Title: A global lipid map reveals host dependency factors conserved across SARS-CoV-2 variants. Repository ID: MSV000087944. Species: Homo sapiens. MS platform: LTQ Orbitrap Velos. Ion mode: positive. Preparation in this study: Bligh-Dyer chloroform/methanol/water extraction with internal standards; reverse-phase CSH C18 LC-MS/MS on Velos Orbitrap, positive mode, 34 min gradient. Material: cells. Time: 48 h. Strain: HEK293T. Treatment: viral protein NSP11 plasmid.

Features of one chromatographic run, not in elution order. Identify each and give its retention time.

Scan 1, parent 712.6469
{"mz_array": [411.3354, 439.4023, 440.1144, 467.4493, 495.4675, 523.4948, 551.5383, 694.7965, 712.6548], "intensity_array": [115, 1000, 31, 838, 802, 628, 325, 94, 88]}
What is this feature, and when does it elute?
Composition C43H86NO6+; not identified further. Likely class: Glycerolipids. (p = 0.93). Elutes at 26.2 min.

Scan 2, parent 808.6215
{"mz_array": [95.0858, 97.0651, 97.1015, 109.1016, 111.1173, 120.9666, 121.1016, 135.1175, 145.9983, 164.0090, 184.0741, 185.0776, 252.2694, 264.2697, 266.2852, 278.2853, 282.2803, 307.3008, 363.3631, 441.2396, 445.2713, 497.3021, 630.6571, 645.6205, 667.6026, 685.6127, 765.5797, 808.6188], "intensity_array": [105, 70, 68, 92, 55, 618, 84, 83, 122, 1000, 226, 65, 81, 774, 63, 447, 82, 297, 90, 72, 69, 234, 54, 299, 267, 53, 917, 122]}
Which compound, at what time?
Composition C45H88NNaO7P+; not identified further. Likely class: Glycerophospholipids. This ion alone may not settle the call. (p = 0.91). Elutes at 25.0 min.
Peak formulas, by exact mass: 808.6188 precursor | 765.5797 C43H83NaO7P+ loss of C2H5N | 685.6127 C43H82NaO4+ | 667.6026 C43H80NaO3+ | 645.6205 C43H81O3+ | 630.6571 C43H84NO+ | 497.3021 C25H47NaO6P+ | 445.2713 C21H43NaO6P+ | 441.2396 C21H39NaO6P+ | 363.3631 C25H47O+ | 307.3008 C21H39O+ | 282.2803 C18H36NO+ | 278.2853 C19H36N+ | 266.2852 C18H36N+ | 264.2697 C18H34N+ | 252.2694 C17H34N+ | 164.0090 C2H8NNaO4P+ | 145.9983 C2H6NNaO3P+ | 135.1175 C10H15+ | 121.1016 C9H13+ | 111.1173 C8H15+ | 109.1016 C8H13+ | 97.1015 C7H13+ | 97.0651 C6H9O+ | 95.0858 C7H11+

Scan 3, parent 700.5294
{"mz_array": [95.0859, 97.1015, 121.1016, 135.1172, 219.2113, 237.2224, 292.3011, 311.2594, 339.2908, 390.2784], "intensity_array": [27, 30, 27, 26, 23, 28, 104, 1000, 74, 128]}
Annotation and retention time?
Composition C39H75NO7P+; not identified further. Likely class: Glycerophospholipids. (p = 1.00). Elutes at 20.4 min.
Peak formulas, by exact mass: 390.2784 C20H41NO4P+ | 339.2908 C21H39O3+ | 311.2594 C19H35O3+ | 292.3011 C20H38N+

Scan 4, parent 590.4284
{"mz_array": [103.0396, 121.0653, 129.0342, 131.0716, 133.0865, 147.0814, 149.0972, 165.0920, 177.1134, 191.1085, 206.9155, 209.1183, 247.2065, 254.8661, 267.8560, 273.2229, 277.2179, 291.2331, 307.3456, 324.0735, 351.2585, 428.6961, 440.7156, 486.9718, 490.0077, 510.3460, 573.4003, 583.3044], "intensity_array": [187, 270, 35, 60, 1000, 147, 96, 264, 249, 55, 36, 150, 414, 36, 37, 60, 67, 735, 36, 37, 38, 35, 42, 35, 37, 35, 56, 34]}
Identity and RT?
Composition C31H60NO9+; not identified further. (p = 0.99). Elutes at 6.4 min.
Peak formulas, by exact mass: 573.4003 C31H57O9+ loss of NH3 | 291.2331 C19H31O2+ | 277.2179 C18H29O2+ | 273.2229 C19H29O+ | 247.2065 C17H27O+ | 209.1183 C12H17O3+ | 165.0920 C10H13O2+ | 149.0972 C10H13O+ | 147.0814 C10H11O+ | 131.0716 C6H11O3+ | 121.0653 C8H9O+ | 103.0396 C4H7O3+

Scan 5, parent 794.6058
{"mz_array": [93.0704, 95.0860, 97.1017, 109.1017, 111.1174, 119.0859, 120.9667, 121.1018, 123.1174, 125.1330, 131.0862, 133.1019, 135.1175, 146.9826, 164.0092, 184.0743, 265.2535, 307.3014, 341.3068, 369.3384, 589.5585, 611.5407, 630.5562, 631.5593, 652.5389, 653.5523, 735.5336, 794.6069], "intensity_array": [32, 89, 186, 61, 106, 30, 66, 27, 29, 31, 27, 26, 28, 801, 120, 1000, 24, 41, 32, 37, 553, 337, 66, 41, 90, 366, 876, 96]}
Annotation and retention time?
Composition C44H86NNaO7P+; not identified further. (p = 0.96). Elutes at 21.8 min.
Peak formulas, by exact mass: 794.6069 precursor | 735.5336 C41H77NaO7P+ loss of C3H9N | 589.5585 C39H73O3+ | 307.3014 C21H39O+ | 164.0092 C2H8NNaO4P+ | 146.9826 C2H5NaO4P+ | 111.1174 C8H15+ | 109.1017 C8H13+ | 97.1017 C7H13+ | 95.0860 C7H11+
